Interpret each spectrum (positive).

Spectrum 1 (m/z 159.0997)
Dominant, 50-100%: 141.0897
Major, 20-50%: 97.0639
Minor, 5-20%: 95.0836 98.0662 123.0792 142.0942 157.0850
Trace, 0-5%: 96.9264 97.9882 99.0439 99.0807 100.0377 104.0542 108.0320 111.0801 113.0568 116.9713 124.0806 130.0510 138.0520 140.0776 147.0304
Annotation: Likely formula C8H14O3 ([M+H]+, ion C8H15O3+). Estimated probability 0.95. It comes off at 1.6 min.
Ranked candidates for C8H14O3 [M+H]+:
  0.10 7-keto-n-caprylic acid, CC(=O)CCCCCC(=O)O
  0.90 something else
Peak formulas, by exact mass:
  m/z 95.0836 C7H11+ (CH2O2 + H2O lost)
  m/z 97.0639 C6H9O+ (C2H6O2 lost)
  m/z 111.0801 C7H11O+ (CH4O2 lost)
  m/z 123.0792 C8H11O+ (2 H2O lost)
  m/z 141.0897 C8H13O2+ (H2O lost)

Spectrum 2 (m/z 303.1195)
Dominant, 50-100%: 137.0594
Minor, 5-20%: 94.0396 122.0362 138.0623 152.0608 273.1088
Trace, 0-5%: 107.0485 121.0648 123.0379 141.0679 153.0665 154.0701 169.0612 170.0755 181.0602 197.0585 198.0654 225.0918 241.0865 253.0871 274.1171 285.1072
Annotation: Likely formula C17H18O5 ([M+H]+, ion C17H19O5+). Estimated probability 0.92. It comes off at 2.2 min.
Peak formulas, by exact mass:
  m/z 137.0594 C8H9O2+
  m/z 273.1088 C16H17O4+ (CH2O lost)

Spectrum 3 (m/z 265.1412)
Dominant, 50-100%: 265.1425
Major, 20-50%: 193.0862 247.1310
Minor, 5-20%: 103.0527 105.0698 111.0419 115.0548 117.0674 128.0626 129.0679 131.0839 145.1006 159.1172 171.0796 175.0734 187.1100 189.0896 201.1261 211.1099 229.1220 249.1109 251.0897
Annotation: The ion is C15H21O4+. Estimated probability 0.98. It comes off at 2.5 min.
Peak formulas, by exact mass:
  m/z 103.0527 C8H7+
  m/z 105.0698 C8H9+
  m/z 111.0419 C6H7O2+
  m/z 115.0548 C9H7+
  m/z 117.0674 C9H9+
  m/z 129.0679 C10H9+
  m/z 131.0839 C10H11+
  m/z 145.1006 C11H13+
  m/z 159.1172 C12H15+
  m/z 171.0796 C12H11O+ (C3H10O3 lost)
  m/z 175.0734 C11H11O2+ (C4H10O2 lost)
  m/z 187.1100 C13H15O+ (C2H6O3 lost)
  m/z 189.0896 C12H13O2+ (C3H8O2 lost)
  m/z 193.0862 C11H13O3+ (C4H8O lost)
  m/z 201.1261 C14H17O+ (CH2O2 + H2O lost)
  m/z 211.1099 C15H15O+ (3 H2O lost)
  m/z 229.1220 C15H17O2+ (2 H2O lost)
  m/z 247.1310 C15H19O3+ (H2O lost)
  m/z 249.1109 C14H17O4+ (CH4 lost)
  m/z 265.1425 precursor

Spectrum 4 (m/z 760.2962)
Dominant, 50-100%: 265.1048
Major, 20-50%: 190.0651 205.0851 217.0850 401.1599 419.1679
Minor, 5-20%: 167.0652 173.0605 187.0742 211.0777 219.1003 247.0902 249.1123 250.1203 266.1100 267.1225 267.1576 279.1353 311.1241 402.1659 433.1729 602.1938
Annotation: The ion is C34H50NO18+. Likely class: Lignan glycosides. Estimated probability 1.00. It comes off at 2.6 min.
Peak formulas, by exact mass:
  m/z 173.0605 C11H9O2+
  m/z 187.0742 C12H11O2+
  m/z 190.0651 C14H8N+
  m/z 205.0851 C12H13O3+
  m/z 211.0777 C7H15O7+
  m/z 217.0850 C13H13O3+
  m/z 219.1003 C13H15O3+
  m/z 249.1123 C14H17O4+
  m/z 250.1203 C17H16NO+
  m/z 265.1048 C14H17O5+
  m/z 267.1225 C14H19O5+
  m/z 267.1576 C15H23O4+
  m/z 279.1353 C19H19O2+
  m/z 311.1241 C19H19O4+
  m/z 419.1679 C22H27O8+
  m/z 602.1938 C22H36NO18+

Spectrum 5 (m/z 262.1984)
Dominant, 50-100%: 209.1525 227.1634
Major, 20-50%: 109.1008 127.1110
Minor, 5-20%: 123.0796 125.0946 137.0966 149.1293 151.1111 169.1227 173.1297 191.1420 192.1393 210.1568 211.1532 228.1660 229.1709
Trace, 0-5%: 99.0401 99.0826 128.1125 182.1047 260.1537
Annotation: Likely formula C13H24O4 ([M+NH4]+, ion C13H28NO4+). Estimated probability 0.94. It comes off at 2.9 min.
Ranked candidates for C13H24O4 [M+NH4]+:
  0.11 CC(=O)CCC(O)C1(C)CCC(C(C)(C)O)O1
  0.89 something else
Peak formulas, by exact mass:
  m/z 109.1008 C8H13+
  m/z 123.0796 C8H11O+
  m/z 125.0946 C8H13O+
  m/z 127.1110 C8H15O+
  m/z 137.0966 C9H13O+
  m/z 151.1111 C10H15O+
  m/z 169.1227 C10H17O2+ (C3H11NO2 lost)
  m/z 173.1297 C13H17+ (H11NO4 lost)
  m/z 191.1420 C13H19O+ (H9NO3 lost)
  m/z 192.1393 C12H18NO+ (CH10O3 lost)
  m/z 209.1525 C13H21O2+ (2 H2O + NH3 lost)
  m/z 227.1634 C13H23O3+ (H2O + NH3 lost)

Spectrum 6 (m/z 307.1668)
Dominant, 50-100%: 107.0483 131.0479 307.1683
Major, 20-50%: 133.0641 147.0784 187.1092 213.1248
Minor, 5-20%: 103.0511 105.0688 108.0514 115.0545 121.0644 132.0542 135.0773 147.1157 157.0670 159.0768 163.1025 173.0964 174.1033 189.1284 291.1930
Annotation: The ion is C21H23O2+. Estimated probability 0.98. It comes off at 3.5 min.
Peak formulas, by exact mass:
  m/z 105.0688 C8H9+
  m/z 107.0483 C7H7O+
  m/z 115.0545 C9H7+
  m/z 121.0644 C8H9O+
  m/z 131.0479 C9H7O+
  m/z 133.0641 C9H9O+
  m/z 147.0784 C10H11O+
  m/z 147.1157 C11H15+
  m/z 173.0964 C12H13O+
  m/z 187.1092 C13H15O+
  m/z 189.1284 C13H17O+
  m/z 213.1248 C15H17O+ (C6H6O lost)
  m/z 307.1683 precursor

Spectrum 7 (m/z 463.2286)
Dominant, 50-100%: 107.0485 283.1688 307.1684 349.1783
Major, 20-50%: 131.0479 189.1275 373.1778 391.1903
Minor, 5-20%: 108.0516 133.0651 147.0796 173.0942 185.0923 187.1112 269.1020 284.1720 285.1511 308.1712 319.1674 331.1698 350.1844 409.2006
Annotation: Likely formula C25H34O8 ([M+H]+, ion C25H35O8+). Estimated probability 0.97. It comes off at 3.5 min.
Ranked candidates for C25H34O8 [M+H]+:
  0.10 OCC1OC(OC(CCCCc2ccc(O)cc2)CCc2ccc(O)cc2)C(O)C(O)C1O
  0.90 something else
Peak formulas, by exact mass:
  m/z 107.0485 C7H7O+
  m/z 131.0479 C9H7O+
  m/z 133.0651 C9H9O+
  m/z 147.0796 C10H11O+
  m/z 173.0942 C12H13O+
  m/z 187.1112 C13H15O+
  m/z 189.1275 C13H17O+
  m/z 269.1020 C13H17O6+
  m/z 283.1688 C19H23O2+
  m/z 285.1511 C11H25O8+
  m/z 319.1674 C22H23O2+
  m/z 349.1783 C23H25O3+
  m/z 373.1778 C25H25O3+ (H10O5 lost)
  m/z 391.1903 C25H27O4+ (H8O4 lost)
  m/z 409.2006 C25H29O5+ (3 H2O lost)

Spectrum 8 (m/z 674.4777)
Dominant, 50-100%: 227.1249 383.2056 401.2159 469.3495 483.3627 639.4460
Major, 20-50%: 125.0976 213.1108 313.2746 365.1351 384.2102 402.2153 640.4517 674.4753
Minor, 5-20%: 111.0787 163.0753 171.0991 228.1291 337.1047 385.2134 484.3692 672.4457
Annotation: The ion is C36H68NO10+. Estimated probability 0.96. It comes off at 8.1 min.
Peak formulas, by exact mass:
  m/z 111.0787 C7H11O+
  m/z 163.0753 C10H11O2+
  m/z 171.0991 C9H15O3+
  m/z 213.1108 C11H17O4+
  m/z 227.1249 C12H19O4+
  m/z 401.2159 C20H33O8+
  m/z 469.3495 C27H49O6+
  m/z 483.3627 C28H51O6+
  m/z 639.4460 C36H63O9+ (H2O + NH3 lost)
  m/z 674.4753 precursor

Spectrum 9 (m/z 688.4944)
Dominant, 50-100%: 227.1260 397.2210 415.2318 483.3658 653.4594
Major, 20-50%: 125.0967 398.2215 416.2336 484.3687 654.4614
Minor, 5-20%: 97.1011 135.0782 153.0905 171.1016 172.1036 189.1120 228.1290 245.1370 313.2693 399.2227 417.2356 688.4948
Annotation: The ion is C37H70NO10+. Likely class: Glycerolipids. Estimated probability 0.96. It comes off at 8.2 min.
Peak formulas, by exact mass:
  m/z 97.1011 C7H13+
  m/z 125.0967 C8H13O+
  m/z 135.0782 C9H11O+
  m/z 153.0905 C9H13O2+
  m/z 171.1016 C9H15O3+
  m/z 189.1120 C9H17O4+
  m/z 227.1260 C12H19O4+
  m/z 245.1370 C12H21O5+
  m/z 313.2693 C19H37O3+
  m/z 415.2318 C21H35O8+
  m/z 483.3658 C28H51O6+
  m/z 653.4594 C37H65O9+ (H2O + NH3 lost)
  m/z 654.4614 C36H64NO9+ (CH6O lost)
  m/z 688.4948 precursor

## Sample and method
Organism or sample type: Homo sapiens
MS platform: maXis
Preparation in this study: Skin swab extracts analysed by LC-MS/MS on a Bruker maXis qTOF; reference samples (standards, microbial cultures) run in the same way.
Sample metadata: material: skin swab
Project: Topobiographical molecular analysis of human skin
